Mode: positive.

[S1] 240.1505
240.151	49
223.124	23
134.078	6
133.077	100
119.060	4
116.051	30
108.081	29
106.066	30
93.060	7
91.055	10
Level 2: Ditolylguanidine | C15H17N3 | [M+H]+ | Cc1ccccc1NC(=N)Nc1ccccc1C. Belongs to Benzene and substituted derivatives. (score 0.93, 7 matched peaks). Eluted at 3.9 min.
Assigned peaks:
- 240.151 = precursor
- 223.124 = C15H15N2+ (loss of NH3)
- 133.077 = C8H9N2+ from *C(=N)Nc1ccccc1C
- 116.051 = C8H6N+ (loss of C7H12N2)
- 108.081 = C7H10N+ from *Nc1ccccc1C
- 106.066 = C7H8N+ from *Nc1ccccc1C
- 91.055 = C7H7+ from *c1ccccc1C

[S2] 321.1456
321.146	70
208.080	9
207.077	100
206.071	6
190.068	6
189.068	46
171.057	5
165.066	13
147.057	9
Formula only (level 4): C16H20N2O5, [M+H]+. Eluted at 4.2 min.
Assigned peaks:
- 321.146 = precursor
- 207.077 = C10H11N2O3+ (loss of C6H10O2)
- 189.068 = C10H9N2O2+ (loss of C6H12O3)
- 171.057 = C10H7N2O+ (loss of C6H14O4)
- 165.066 = C8H9N2O2+ (loss of C8H12O3)
- 147.057 = C8H7N2O+ (loss of C8H14O4)

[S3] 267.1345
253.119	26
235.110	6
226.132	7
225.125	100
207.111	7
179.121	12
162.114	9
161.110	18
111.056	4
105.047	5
C13H19N2O4+; most likely C13H18N2O4 as [M+H]+. No structure assigned. Likely class: Carboxylic acids and derivatives. (p = 0.97). Eluted at 4.4 min.
Assigned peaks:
- 253.119 = C12H17N2O4+ (loss of CH2)
- 235.110 = C12H15N2O3+ (loss of CH4O)
- 225.125 = C11H17N2O3+ (loss of C2H2O)
- 179.121 = C10H15N2O+ (loss of C3H4O3)
- 161.110 = C10H13N2+ (loss of C3H6O4)
- 111.056 = C5H7N2O+ (loss of C8H12O3)
- 105.047 = C6H5N2+ (loss of C7H14O4)
Chance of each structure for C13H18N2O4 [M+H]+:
- COC(=O)c1cc(NC(CC(C)C)C(=O)O)ccn1, p=20%
- COC(=O)c1ccc(NC(CC(C)C)C(=O)O)cn1 (in silico), p=17%
- something else, p=63%

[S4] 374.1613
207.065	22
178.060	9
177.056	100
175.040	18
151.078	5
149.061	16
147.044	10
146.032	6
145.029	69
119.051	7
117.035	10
Composition C20H24NO6+; not identified further. Likely class: Cinnamic acids and derivatives. (p = 0.99). Eluted at 4.5 min.
Assigned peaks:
- 207.065 = C11H11O4+ (loss of C9H13NO2)
- 177.056 = C10H9O3+ (loss of C10H15NO3)
- 175.040 = C10H7O3+ (loss of C10H17NO3)
- 151.078 = C9H11O2+
- 149.061 = C9H9O2+
- 147.044 = C9H7O2+
- 145.029 = C9H5O2+
- 119.051 = C8H7O+
- 117.035 = C8H5O+

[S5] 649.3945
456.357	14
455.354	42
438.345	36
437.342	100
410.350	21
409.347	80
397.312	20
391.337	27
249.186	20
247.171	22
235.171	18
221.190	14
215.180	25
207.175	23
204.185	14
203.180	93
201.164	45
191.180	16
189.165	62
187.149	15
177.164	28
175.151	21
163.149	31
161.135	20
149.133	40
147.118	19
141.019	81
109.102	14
CC1(C)CCC2(C(=O)O)CCC3(C)C(=CCC4C5(C)CCC(OC6OC(C(=O)O)C(O)C(O)C6O)C(C)(CO)C5CCC43C)C2C1 or a close isomer (C36H56O10, [M+H]+). Likely class: Prenol lipids. (p = 0.92). Eluted at 5.1 min.
Assigned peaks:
- 455.354 = C30H47O3+ (loss of C6H10O7)
- 437.342 = C30H45O2+
- 409.347 = C29H45O+
- 397.312 = C27H41O2+
- 391.337 = C29H43+
- 249.186 = C16H25O2+
- 247.171 = C16H23O2+
- 235.171 = C15H23O2+
- 221.190 = C15H25O+
- 215.180 = C16H23+
- 207.175 = C14H23O+
- 203.180 = C15H23+
- 201.164 = C15H21+
- 191.180 = C14H23+
- 189.165 = C14H21+
- 187.149 = C14H19+
- 177.164 = C13H21+
- 175.151 = C13H19+
- 163.149 = C12H19+
- 161.135 = C12H17+
- 149.133 = C11H17+
- 147.118 = C11H15+
- 141.019 = C6H5O4+
- 109.102 = C8H13+
Chance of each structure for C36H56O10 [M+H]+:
- CC1(C)CCC2(C(=O)O)CCC3(C)C(=CCC4C5(C)CCC(OC6OC(C(=O)O)C(O)C(O)C6O)C(C)(CO)C5CCC43C)C2C1, p=24%
- something else, p=76%

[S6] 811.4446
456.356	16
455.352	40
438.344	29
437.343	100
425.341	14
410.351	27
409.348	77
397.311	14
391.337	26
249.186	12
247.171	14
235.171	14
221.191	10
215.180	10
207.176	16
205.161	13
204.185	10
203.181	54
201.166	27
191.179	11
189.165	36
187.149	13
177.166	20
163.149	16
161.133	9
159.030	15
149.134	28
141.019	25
C42H67O15+; most likely C42H66O15 as [M+H]+. No structure assigned. Likely class: Prenol lipids. (p = 0.96). Eluted at 5.1 min.
Assigned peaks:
- 455.352 = C30H47O3+
- 437.343 = C30H45O2+
- 425.341 = C29H45O2+
- 409.348 = C29H45O+
- 397.311 = C27H41O2+
- 391.337 = C29H43+
- 249.186 = C16H25O2+
- 247.171 = C16H23O2+
- 235.171 = C15H23O2+
- 221.191 = C15H25O+
- 215.180 = C16H23+
- 207.176 = C14H23O+
- 205.161 = C14H21O+
- 203.181 = C15H23+
- 201.166 = C15H21+
- 191.179 = C14H23+
- 189.165 = C14H21+
- 187.149 = C14H19+
- 177.166 = C13H21+
- 163.149 = C12H19+
- 161.133 = C12H17+
- 159.030 = C6H7O5+
- 149.134 = C11H17+
- 141.019 = C6H5O4+

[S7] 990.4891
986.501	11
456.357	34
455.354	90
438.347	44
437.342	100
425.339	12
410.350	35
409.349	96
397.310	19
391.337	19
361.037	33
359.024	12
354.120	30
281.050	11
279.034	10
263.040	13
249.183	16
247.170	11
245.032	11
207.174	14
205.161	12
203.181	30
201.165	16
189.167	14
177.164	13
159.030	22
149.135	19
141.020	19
Composition C47H76NO21+; not identified further. Likely class: Prenol lipids. (p = 0.92). Eluted at 5.1 min.
Assigned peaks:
- 455.354 = C30H47O3+
- 437.342 = C30H45O2+
- 409.349 = C29H45O+
- 397.310 = C27H41O2+
- 391.337 = C29H43+
- 354.120 = C16H20NO8+
- 263.040 = C9H11O9+
- 247.170 = C16H23O2+
- 245.032 = C9H9O8+
- 207.174 = C14H23O+
- 205.161 = C14H21O+
- 203.181 = C15H23+
- 201.165 = C15H21+
- 189.167 = C14H21+
- 177.164 = C13H21+
- 159.030 = C6H7O5+
- 149.135 = C11H17+
- 141.020 = C6H5O4+

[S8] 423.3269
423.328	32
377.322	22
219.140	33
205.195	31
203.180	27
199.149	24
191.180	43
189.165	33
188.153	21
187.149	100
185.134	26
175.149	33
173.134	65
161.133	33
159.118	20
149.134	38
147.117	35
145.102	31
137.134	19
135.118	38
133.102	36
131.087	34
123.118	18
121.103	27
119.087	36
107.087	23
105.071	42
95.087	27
Composition C29H43O2+; not identified further. May be an in-source fragment. (p = 1.00). Eluted at 5.2 min.
Assigned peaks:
- 423.328 = precursor
- 377.322 = C28H41+ (loss of CH2O2)
- 219.140 = C14H19O2+
- 205.195 = C15H25+
- 203.180 = C15H23+
- 199.149 = C15H19+
- 191.180 = C14H23+
- 189.165 = C14H21+
- 187.149 = C14H19+
- 185.134 = C14H17+
- 175.149 = C13H19+
- 173.134 = C13H17+
- 161.133 = C12H17+
- 159.118 = C12H15+
- 149.134 = C11H17+
- 147.117 = C11H15+
- 145.102 = C11H13+
- 137.134 = C10H17+
- 135.118 = C10H15+
- 133.102 = C10H13+
- 131.087 = C10H11+
- 123.118 = C9H15+
- 121.103 = C9H13+
- 119.087 = C9H11+
- 107.087 = C8H11+
- 105.071 = C8H9+
- 95.087 = C7H11+

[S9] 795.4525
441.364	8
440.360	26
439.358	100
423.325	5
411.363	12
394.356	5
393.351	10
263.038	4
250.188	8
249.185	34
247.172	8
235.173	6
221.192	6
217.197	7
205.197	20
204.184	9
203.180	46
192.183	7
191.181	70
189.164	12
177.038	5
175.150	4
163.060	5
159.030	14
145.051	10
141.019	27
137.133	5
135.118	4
Tentative: Wedelin (C42H66O14, [M+H]+), OC1C(O)C(CO)OC(OC(=O)C23CCC(C)(C)CC2C2=CCC4C5(C)CCC(OC6OC(C(=O)O)C(O)C(O)C6O)C(C)(C)C5CCC4(C)C2(C)CC3)C1O, or a close isomer. Ambiguous: Olean-12-en-28-oic acid, 3-[(3-O-beta-D-glucopyranosyl-beta-D-glucopyranuronosyl)oxy]-, (3beta)- (CC1(C)CCC2(C(=O)O)CCC3(C)C(=CCC4C5(C)CCC(OC6OC(C(=O)O)C(O)C(OC7OC(CO)C(O)C(O)C7O)C6O)C(C)(C)C5CCC43C)C2C1) fits too. Compound class: Prenol lipids. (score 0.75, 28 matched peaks). Eluted at 5.3 min.
Assigned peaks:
- 439.358 = C30H47O2+
- 393.351 = C29H45+
- 249.185 = C16H25O2+
- 247.172 = C16H23O2+
- 235.173 = C15H23O2+
- 217.197 = C16H25+
- 205.197 = C15H25+
- 203.180 = C15H23+
- 191.181 = C14H23+
- 189.164 = C14H21+
- 175.150 = C13H19+
- 163.060 = C6H11O5+
- 159.030 = C6H7O5+
- 145.051 = C6H9O4+
- 141.019 = C6H5O4+
- 137.133 = C10H17+
- 135.118 = C10H15+

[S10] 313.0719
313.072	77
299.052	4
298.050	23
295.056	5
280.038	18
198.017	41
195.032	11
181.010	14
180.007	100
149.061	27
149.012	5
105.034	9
C17H13O6+; most likely C17H12O6 as [M+H]+. No structure assigned. (p = 0.98). Eluted at 5.3 min.
Assigned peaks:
- 313.072 = precursor
- 195.032 = C9H7O5+ (loss of C8H6O)
- 149.061 = C9H9O2+ (loss of C8H4O4)
- 105.034 = C7H5O+
Chance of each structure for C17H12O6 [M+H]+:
- Betavulgarin, COc1c2c(cc3occ(-c4ccccc4O)c(=O)c13)OCO2, p=49%
- something else, p=51%

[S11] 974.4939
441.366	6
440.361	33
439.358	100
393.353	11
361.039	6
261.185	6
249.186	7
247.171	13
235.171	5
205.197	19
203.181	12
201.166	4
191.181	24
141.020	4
Betavulgaroside III, CC1(C)CCC2(C(=O)OC3OC(CO)C(O)C(O)C3O)CCC3(C)C(=CCC4C5(C)CCC(OC6OC(C(=O)O)C(O)C(OC(OCC(=O)O)C(O)C(=O)O)C6O)C(C)(C)C5CCC43C)C2C1 or a close isomer (C47H72O20, [M+NH4]+). (p = 0.91). Eluted at 5.5 min.
Assigned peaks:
- 439.358 = C30H47O2+
- 393.353 = C29H45+
- 261.185 = C17H25O2+
- 249.186 = C16H25O2+
- 247.171 = C16H23O2+
- 235.171 = C15H23O2+
- 205.197 = C15H25+
- 203.181 = C15H23+
- 201.166 = C15H21+
- 191.181 = C14H23+
- 141.020 = C6H5O4+
Chance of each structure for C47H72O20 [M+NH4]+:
- Betavulgaroside III, CC1(C)CCC2(C(=O)OC3OC(CO)C(O)C(O)C3O)CCC3(C)C(=CCC4C5(C)CCC(OC6OC(C(=O)O)C(O)C(OC(OCC(=O)O)C(O)C(=O)O)C6O)C(C)(C)C5CCC43C)C2C1, p=45%
- something else, p=55%

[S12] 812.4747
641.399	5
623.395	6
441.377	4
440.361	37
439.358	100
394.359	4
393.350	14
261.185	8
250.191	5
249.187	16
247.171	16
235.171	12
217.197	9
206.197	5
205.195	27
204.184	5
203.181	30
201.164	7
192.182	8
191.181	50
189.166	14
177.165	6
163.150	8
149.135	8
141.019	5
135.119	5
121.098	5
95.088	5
Composition C42H70NO14+; not identified further. Likely class: Prenol lipids. (p = 1.00). Eluted at 5.5 min.
Assigned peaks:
- 641.399 = C34H57O11+ (loss of C8H13NO3)
- 441.377 = C30H49O2+
- 439.358 = C30H47O2+
- 393.350 = C29H45+
- 261.185 = C17H25O2+
- 249.187 = C16H25O2+
- 247.171 = C16H23O2+
- 235.171 = C15H23O2+
- 217.197 = C16H25+
- 205.195 = C15H25+
- 203.181 = C15H23+
- 201.164 = C15H21+
- 191.181 = C14H23+
- 189.166 = C14H21+
- 177.165 = C13H21+
- 163.150 = C12H19+
- 149.135 = C11H17+
- 141.019 = C6H5O4+
- 135.119 = C10H15+
- 95.088 = C7H11+

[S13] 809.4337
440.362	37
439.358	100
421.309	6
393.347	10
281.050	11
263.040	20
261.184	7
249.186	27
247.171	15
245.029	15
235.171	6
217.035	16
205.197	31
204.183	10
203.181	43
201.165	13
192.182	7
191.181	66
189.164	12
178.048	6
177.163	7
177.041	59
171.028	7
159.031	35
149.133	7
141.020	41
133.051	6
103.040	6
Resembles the [M+H]+ spectrum of Wedelin (CC1(C)CCC2(C(=O)OC3OC(CO)C(O)C(O)C3O)CCC3(C)C(=CCC4C5(C)CCC(OC6OC(C(=O)O)C(O)C(O)C6O)C(C)(C)C5CCC43C)C2C1, m/z 795.4525); the precursor differs by +O -H2. Likely C42H64O15, observed as [M+H]+. The scaffold is a hypothesis. Eluted at 5.7 min.
Assigned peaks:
- 439.358 = C30H47O2+
- 249.186 = C16H25O2+
- 247.171 = C16H23O2+
- 235.171 = C15H23O2+
- 205.197 = C15H25+
- 203.181 = C15H23+
- 201.165 = C15H21+
- 191.181 = C14H23+
- 189.164 = C14H21+
- 177.041 = C6H9O6+
- 159.031 = C6H7O5+
- 149.133 = C11H17+
- 141.020 = C6H5O4+

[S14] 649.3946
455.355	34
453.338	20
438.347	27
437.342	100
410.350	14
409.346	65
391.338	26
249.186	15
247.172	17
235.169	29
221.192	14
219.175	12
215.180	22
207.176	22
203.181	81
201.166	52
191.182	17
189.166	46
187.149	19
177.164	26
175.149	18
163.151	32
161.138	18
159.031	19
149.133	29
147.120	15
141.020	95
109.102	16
CC1(C)CCC2(C(=O)O)CCC3(C)C(=CCC4C5(C)CCC(OC6OC(C(=O)O)C(O)C(O)C6O)C(C)(CO)C5CCC43C)C2C1 or a close isomer (C36H56O10, [M+H]+). Likely class: Prenol lipids. (p = 0.90). Eluted at 5.9 min.
Assigned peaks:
- 455.355 = C30H47O3+ (loss of C6H10O7)
- 453.338 = C30H45O3+ (loss of C6H12O7)
- 437.342 = C30H45O2+
- 409.346 = C29H45O+
- 391.338 = C29H43+
- 249.186 = C16H25O2+
- 247.172 = C16H23O2+
- 235.169 = C15H23O2+
- 221.192 = C15H25O+
- 219.175 = C15H23O+
- 215.180 = C16H23+
- 207.176 = C14H23O+
- 203.181 = C15H23+
- 201.166 = C15H21+
- 191.182 = C14H23+
- 189.166 = C14H21+
- 187.149 = C14H19+
- 177.164 = C13H21+
- 175.149 = C13H19+
- 163.151 = C12H19+
- 159.031 = C6H7O5+
- 149.133 = C11H17+
- 147.120 = C11H15+
- 141.020 = C6H5O4+
- 109.102 = C8H13+
Chance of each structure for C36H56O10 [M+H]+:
- CC1(C)CCC2(C(=O)O)CCC3(C)C(=CCC4C5(C)CCC(OC6OC(C(=O)O)C(O)C(O)C6O)C(C)(CO)C5CCC43C)C2C1, p=24%
- something else, p=76%

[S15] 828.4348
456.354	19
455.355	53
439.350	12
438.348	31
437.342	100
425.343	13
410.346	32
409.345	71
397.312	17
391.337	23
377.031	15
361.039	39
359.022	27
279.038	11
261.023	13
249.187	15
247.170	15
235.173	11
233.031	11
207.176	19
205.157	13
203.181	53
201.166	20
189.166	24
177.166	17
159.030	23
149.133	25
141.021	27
Composition C41H66NO16+; not identified further. Likely class: Prenol lipids. (p = 0.94). Eluted at 6.0 min.
Assigned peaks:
- 456.354 = C29H46NO3+
- 455.355 = C30H47O3+
- 437.342 = C30H45O2+
- 425.343 = C29H45O2+
- 409.345 = C29H45O+
- 397.312 = C27H41O2+
- 391.337 = C29H43+
- 279.038 = C9H11O10+
- 249.187 = C16H25O2+
- 247.170 = C16H23O2+
- 235.173 = C15H23O2+
- 233.031 = C8H9O8+
- 207.176 = C14H23O+
- 203.181 = C15H23+
- 201.166 = C15H21+
- 189.166 = C14H21+
- 177.166 = C13H21+
- 159.030 = C6H7O5+
- 149.133 = C11H17+
- 141.021 = C6H5O4+

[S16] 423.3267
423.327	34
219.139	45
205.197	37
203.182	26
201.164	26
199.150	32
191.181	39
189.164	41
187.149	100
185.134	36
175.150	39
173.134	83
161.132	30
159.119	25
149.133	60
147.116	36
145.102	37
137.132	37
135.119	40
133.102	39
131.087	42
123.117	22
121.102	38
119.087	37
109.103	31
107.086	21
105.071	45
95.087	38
Composition C29H43O2+; not identified further. (p = 1.00). Eluted at 6.1 min.
Assigned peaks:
- 423.327 = precursor
- 219.139 = C14H19O2+
- 205.197 = C15H25+
- 203.182 = C15H23+
- 201.164 = C15H21+
- 199.150 = C15H19+
- 191.181 = C14H23+
- 189.164 = C14H21+
- 187.149 = C14H19+
- 185.134 = C14H17+
- 175.150 = C13H19+
- 173.134 = C13H17+
- 161.132 = C12H17+
- 159.119 = C12H15+
- 149.133 = C11H17+
- 147.116 = C11H15+
- 145.102 = C11H13+
- 137.132 = C10H17+
- 135.119 = C10H15+
- 133.102 = C10H13+
- 131.087 = C10H11+
- 123.117 = C9H15+
- 121.102 = C9H13+
- 119.087 = C9H11+
- 109.103 = C8H13+
- 107.086 = C8H11+
- 105.071 = C8H9+
- 95.087 = C7H11+

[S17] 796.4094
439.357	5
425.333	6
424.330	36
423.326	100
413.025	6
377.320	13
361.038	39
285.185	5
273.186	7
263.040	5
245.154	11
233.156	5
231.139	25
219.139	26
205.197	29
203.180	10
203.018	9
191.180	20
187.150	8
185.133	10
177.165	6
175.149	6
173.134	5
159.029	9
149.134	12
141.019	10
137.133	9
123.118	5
No annotation. Eluted at 6.1 min.

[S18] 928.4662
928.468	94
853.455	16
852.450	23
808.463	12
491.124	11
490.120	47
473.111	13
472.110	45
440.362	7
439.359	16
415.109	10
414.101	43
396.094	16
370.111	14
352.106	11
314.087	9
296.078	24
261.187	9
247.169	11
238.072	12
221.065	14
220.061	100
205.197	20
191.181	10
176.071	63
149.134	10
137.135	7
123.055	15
Unknown. Eluted at 6.2 min.

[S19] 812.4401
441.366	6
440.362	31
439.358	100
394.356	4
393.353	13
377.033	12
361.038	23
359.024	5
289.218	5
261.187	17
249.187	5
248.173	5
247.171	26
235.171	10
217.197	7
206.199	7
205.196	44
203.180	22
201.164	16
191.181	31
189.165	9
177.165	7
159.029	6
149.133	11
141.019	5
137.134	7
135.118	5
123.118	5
C41H66NO15+; most likely C41H62O15 as [M+NH4]+. No structure assigned. Likely class: Prenol lipids. (p = 0.92). Eluted at 6.5 min.
Assigned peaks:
- 439.358 = C30H47O2+
- 393.353 = C29H45+
- 289.218 = C19H29O2+
- 261.187 = C17H25O2+
- 249.187 = C16H25O2+
- 247.171 = C16H23O2+
- 235.171 = C15H23O2+
- 217.197 = C16H25+
- 205.196 = C15H25+
- 203.180 = C15H23+
- 201.164 = C15H21+
- 191.181 = C14H23+
- 189.165 = C14H21+
- 177.165 = C13H21+
- 159.029 = C6H7O5+
- 149.133 = C11H17+
- 141.019 = C6H5O4+
- 137.134 = C10H17+
- 135.118 = C10H15+
- 123.118 = C9H15+
Chance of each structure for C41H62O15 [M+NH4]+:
- Betavulgaroside IV, CC1(C)CCC2(C(=O)O)CCC3(C)C(=CCC4C5(C)CCC(OC6OC(C(=O)O)C(O)C(OC(OCC(=O)O)C(O)C(=O)O)C6O)C(C)(C)C5CCC43C)C2C1, p=48%
- CC1C(OC2OC(C(=O)O)C(O)C(O)C2OC2OC(C(=O)O)C(O)C(O)C2O)CCC2(C)C1CCC1(C)C2CC=C2C3CC(C)(C(=O)O)CCC3(C)CCC21C, p=9%
- something else, p=43%

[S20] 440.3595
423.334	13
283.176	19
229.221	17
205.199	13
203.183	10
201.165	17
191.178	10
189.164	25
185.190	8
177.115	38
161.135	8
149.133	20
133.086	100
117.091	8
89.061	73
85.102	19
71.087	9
C22H50NO7+; most likely C22H46O7 as [M+NH4]+. No structure assigned. Likely class: Organooxygen compounds. (p = 0.94). Eluted at 7.1 min.
Assigned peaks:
- 423.334 = C22H47O7+ (loss of NH3)
- 283.176 = C12H27O7+ (loss of C10H23N)
- 205.199 = C15H25+
- 203.183 = C15H23+
- 201.165 = C15H21+
- 189.164 = C14H21+
- 185.190 = C12H25O+
- 177.115 = C8H17O4+
- 161.135 = C12H17+
- 149.133 = C11H17+
- 133.086 = C6H13O3+
- 117.091 = C6H13O2+
- 89.061 = C4H9O2+
- 85.102 = C6H13+
- 71.087 = C5H11+
Chance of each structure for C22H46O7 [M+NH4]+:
- CCCCCCCCCCOCCOCCOCCOCCOCCOCCO, p=45%
- CC(C)CCCCCCCOCCOCCOCCOCCOCCOCCO, p=6%
- something else, p=49%

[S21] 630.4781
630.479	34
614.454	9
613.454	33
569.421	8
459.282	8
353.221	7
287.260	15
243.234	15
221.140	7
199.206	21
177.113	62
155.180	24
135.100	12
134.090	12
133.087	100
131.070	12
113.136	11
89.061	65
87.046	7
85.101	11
C31H68NO11+; most likely C31H64O11 as [M+NH4]+. No structure assigned. Likely class: Organooxygen compounds. (p = 0.93). Eluted at 7.5 min.
Assigned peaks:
- 630.479 = precursor
- 614.454 = C30H64NO11+ (loss of CH4)
- 613.454 = C31H65O11+ (loss of NH3)
- 459.282 = C20H43O11+ (loss of C11H25N)
- 287.260 = C17H35O3+
- 243.234 = C15H31O2+
- 221.140 = C10H21O5+
- 199.206 = C13H27O+
- 177.113 = C8H17O4+
- 155.180 = C11H23+
- 133.087 = C6H13O3+
- 131.070 = C6H11O3+
- 89.061 = C4H9O2+
- 87.046 = C4H7O2+
- 85.101 = C6H13+
Chance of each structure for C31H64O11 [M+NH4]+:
- CCCCCCCCCCCOCCOCCOCCOCCOCCOCCOCCOCCOCCOCCO, p=48%
- something else, p=52%

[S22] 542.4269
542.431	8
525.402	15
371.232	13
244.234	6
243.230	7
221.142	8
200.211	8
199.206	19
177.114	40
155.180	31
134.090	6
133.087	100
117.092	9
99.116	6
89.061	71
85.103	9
Level 3: related to the [M+NH4]+ ion of Polidocanol, CCCCCCCCCCCCOCCOCCOCCOCCOCCOCCOCCOCCOCCO, with -C3H6O (-58.0419 Da). So [M+NH4]+ of C27H56O9. Treat the relationship as a lead only. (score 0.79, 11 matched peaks). Eluted at 7.5 min.
Assigned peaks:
- 542.431 = precursor
- 525.402 = C27H57O9+ (loss of NH3)
- 371.232 = C16H35O9+ (loss of C11H25N)
- 199.206 = C13H27O+
- 177.114 = C8H17O4+
- 155.180 = C11H23+
- 133.087 = C6H13O3+
- 117.092 = C6H13O2+
- 99.116 = C7H15+
- 89.061 = C4H9O2+
- 85.103 = C6H13+

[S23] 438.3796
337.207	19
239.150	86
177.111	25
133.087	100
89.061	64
C23H52NO6+; most likely C23H48O6 as [M+NH4]+. No structure assigned. Likely class: Organooxygen compounds. (p = 0.96). Eluted at 8.2 min.
Assigned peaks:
- 239.150 = C10H23O6+ (loss of C13H29N)
Chance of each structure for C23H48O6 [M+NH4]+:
- 2-[2-[2-[2-(2-tridecoxyethoxy)ethoxy]ethoxy]ethoxy]ethanol, CCCCCCCCCCCCCOCCOCCOCCOCCOCCO, p=14%
- CCCCCCCCCCCC(C)OCCOCCOCCOCCOCCO (in silico), p=9%
- CCCCCCCC(CCCCC)OCCOCCOCCOCCOCCO, p=3%
- something else, p=74%

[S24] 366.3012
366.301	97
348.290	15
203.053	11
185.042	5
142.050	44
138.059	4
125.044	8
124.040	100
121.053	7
C22H40NO3+; most likely C22H39NO3 as [M+H]+. No structure assigned. (p = 0.92). Eluted at 8.5 min.
Assigned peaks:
- 366.301 = precursor
- 348.290 = C22H38NO2+ (loss of H2O)
- 142.050 = C6H8NO3+
- 124.040 = C6H6NO2+

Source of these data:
Source given for the study: food metagenome
Instrument: maXis
Method: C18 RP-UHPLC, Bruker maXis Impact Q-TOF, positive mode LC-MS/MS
Material: food and beverage
Extract: ethanol
Study: Global Foodomics dataset 3500
